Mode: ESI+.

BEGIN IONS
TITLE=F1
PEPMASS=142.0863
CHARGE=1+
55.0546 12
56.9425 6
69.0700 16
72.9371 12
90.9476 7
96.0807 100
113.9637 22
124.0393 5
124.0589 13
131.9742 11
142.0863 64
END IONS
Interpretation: Ion formula C7H12NO2+; adduct and structure open. Likely class: Carboxylic acids and derivatives. RT = 159 s

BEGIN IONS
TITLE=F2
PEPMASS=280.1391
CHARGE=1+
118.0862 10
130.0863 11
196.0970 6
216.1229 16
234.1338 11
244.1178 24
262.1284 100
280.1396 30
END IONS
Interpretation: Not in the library, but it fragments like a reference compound (CC(CO)NC(C=O)C(O)C(O)C(O)CO) offset by +42.0106 = +C2H2O. (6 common, 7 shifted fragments) Likely C11H21NO7, observed as [M+H]+. Treat the relationship as a lead only. RT = 160 s

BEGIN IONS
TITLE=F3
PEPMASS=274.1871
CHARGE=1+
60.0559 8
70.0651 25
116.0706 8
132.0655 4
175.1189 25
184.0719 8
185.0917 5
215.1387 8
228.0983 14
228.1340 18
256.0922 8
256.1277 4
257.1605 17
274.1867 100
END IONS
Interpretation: C11H24N5O3+ fits the precursor and fragments; [M+H]+ of C11H23N5O3. Structure not assigned. RT = 161 s

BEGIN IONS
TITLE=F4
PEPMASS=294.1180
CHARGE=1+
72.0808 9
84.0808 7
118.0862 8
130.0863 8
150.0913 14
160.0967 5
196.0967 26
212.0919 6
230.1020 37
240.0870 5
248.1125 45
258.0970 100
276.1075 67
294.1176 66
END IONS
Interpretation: C11H20NO8+; most likely C11H19NO8 as [M+H]+. No structure assigned. Likely class: Carboxylic acids and derivatives. RT = 162 s.
Candidates for C11H19NO8 [M+H]+, with the chance of each: CC(C)C(NC(=O)C1OC(O)C(O)C(O)C1O)C(=O)O (in silico): 22%; something else: 78%

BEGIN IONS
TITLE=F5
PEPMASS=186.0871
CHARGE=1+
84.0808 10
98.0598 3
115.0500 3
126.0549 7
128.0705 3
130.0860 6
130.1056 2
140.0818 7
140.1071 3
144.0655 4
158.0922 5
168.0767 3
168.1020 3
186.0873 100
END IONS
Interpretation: Ion formula C7H12N3O3+; adduct and structure open. RT = 164 s

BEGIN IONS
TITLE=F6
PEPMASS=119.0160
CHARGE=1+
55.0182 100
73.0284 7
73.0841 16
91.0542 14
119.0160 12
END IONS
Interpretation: Ion formula C4H7O2S+; adduct and structure open. This ion alone may not settle the call. RT = 165 s

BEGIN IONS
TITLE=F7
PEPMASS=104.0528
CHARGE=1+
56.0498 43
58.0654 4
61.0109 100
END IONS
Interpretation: Ion formula C4H10NS+; adduct and structure open. Possibly formed in the source. RT = 166 s

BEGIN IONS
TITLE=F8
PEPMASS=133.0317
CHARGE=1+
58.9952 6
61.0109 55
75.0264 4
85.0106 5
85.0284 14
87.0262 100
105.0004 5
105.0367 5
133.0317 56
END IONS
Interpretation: Ion formula C5H9O2S+; adduct and structure open. Likely class: Lactones. RT = 166 s

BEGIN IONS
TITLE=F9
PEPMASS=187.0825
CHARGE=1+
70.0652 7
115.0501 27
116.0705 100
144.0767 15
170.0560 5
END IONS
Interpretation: Ion formula C6H11N4O3+; adduct and structure open. RT = 166 s

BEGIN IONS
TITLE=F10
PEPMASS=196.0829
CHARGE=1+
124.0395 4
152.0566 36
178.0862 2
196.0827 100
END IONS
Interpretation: C7H10N5O2+; most likely C7H9N5O2 as [M+H]+. No structure assigned. Likely class: Imidazopyrimidines. RT = 167 s.
Candidates for C7H9N5O2 [M+H]+, with the chance of each: 2-amino-7-(2-hydroxyethyl)-1H-purin-6-one, Nc1nc2ncn(CCO)c2c(=O)[nH]1: 6%; 2-amino-9-(2-hydroxyethyl)-1H-purin-6-one, Nc1nc2c(ncn2CCO)c(=O)[nH]1: 5%; something else: 89%

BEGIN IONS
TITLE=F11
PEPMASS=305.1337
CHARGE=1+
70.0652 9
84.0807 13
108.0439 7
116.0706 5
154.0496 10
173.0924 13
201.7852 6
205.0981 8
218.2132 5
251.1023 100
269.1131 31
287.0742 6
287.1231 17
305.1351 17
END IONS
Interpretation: Ion formula C12H21N2O7+; adduct and structure open. RT = 168 s

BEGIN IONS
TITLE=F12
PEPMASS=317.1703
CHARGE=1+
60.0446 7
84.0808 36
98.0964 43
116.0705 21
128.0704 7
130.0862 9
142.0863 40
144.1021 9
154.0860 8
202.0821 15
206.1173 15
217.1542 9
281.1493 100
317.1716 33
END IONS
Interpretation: Formula only (level 4): C14H24N2O6, [M+H]+. RT = 170 s

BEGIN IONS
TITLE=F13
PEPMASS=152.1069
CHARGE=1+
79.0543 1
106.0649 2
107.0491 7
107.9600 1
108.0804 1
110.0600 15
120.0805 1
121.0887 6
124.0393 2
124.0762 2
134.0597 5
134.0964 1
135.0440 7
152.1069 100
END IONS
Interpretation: C9H14NO+; most likely C9H13NO as [M+H]+. No structure assigned. RT = 171 s

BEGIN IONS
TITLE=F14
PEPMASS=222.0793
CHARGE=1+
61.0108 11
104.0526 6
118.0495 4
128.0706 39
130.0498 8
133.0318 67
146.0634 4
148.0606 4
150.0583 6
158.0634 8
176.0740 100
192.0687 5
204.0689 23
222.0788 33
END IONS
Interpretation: C8H16NO4S+; most likely C8H15NO4S as [M+H]+. No structure assigned. Likely class: Carboxylic acids and derivatives. RT = 172 s

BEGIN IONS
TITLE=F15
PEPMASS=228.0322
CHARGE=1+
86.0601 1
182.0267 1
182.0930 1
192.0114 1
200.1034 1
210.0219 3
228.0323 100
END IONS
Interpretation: Level 4: C9H9NO4S | [M+H]+. RT = 173 s

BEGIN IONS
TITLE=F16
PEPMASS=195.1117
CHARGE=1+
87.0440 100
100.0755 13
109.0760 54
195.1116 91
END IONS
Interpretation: Ion formula C10H15N2O2+; adduct and structure open. RT = 174 s

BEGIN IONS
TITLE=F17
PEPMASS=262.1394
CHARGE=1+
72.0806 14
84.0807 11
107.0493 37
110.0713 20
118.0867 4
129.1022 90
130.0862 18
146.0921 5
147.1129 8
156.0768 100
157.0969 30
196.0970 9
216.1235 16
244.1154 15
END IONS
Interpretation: C10H20N3O5+; most likely C10H19N3O5 as [M+H]+. No structure assigned. RT = 174 s.
Candidates for C10H19N3O5 [M+H]+, with the chance of each: Gly-Val-Ser, CC(C)C(NC(=O)CN)C(=O)NC(CO)C(=O)O: 10%; something else: 90%

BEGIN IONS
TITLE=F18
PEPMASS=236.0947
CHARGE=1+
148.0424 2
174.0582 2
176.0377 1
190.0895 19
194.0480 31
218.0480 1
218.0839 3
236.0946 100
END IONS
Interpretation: Level 4: C9H17NO4S | [M+H]+. RT = 175 s

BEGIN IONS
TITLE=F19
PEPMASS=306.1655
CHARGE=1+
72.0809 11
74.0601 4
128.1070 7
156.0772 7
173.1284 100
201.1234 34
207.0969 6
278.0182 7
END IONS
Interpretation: C12H24N3O6+; most likely C12H23N3O6 as [M+H]+. No structure assigned. Likely class: Polypeptides. RT = 182 s.
Candidates for C12H23N3O6 [M+H]+, with the chance of each: Thr-Val-Ser, CC(C)C(NC(=O)C(N)C(C)O)C(=O)NC(CO)C(=O)O: 49%; something else: 51%

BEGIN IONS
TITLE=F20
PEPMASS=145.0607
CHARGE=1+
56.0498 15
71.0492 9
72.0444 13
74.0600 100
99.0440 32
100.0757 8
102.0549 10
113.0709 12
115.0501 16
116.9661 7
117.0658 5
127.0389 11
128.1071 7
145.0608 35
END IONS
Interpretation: C5H9N2O3+; most likely C5H8N2O3 as [M+H]+. No structure assigned. RT = 183 s

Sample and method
Organism: Homo sapiens
Method: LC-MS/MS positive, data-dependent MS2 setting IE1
Material: stool
Extract: wet
Treatment: omnivore diet
Title: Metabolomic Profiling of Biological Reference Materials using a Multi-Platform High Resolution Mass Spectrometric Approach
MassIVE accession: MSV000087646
